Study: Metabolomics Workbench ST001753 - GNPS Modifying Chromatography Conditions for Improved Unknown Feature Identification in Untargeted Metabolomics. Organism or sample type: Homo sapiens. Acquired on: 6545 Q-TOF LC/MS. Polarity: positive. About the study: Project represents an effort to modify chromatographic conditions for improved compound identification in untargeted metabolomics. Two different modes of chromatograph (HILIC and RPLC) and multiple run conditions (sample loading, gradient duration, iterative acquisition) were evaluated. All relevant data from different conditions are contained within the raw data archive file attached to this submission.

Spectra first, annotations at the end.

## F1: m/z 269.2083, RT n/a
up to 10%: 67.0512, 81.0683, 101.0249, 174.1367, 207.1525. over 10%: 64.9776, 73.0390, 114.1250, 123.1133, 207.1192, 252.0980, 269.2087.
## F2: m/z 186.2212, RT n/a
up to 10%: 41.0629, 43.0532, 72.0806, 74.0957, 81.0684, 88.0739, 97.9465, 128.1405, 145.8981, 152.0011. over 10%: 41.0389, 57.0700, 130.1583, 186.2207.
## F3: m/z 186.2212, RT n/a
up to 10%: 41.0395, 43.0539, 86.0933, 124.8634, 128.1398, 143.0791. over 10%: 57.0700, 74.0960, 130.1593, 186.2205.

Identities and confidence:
F1 (269.2083): Unassigned.
F2 (186.2212): Ion formula C12H28N+; adduct and structure open. Estimated probability 1.00.
Annotated peaks: m/z 41.0389 C3H5+ loss of C9H23N; m/z 57.0700 C4H9+ loss of C8H19N; m/z 74.0957 C4H12N+ loss of C8H16; m/z 130.1583 C8H20N+ loss of C4H8; m/z 186.2207 C12H28N+ (precursor)
F3 (186.2212): Ion formula C12H28N+; adduct and structure open. Class: Organonitrogen compounds.
Annotated peaks: m/z 41.0395 C3H5+ loss of C9H23N; m/z 43.0539 C3H7+ loss of C9H21N; m/z 57.0700 C4H9+ loss of C8H19N; m/z 74.0960 C4H12N+ loss of C8H16; m/z 130.1593 C8H20N+ loss of C4H8; m/z 186.2205 C12H28N+ (precursor)
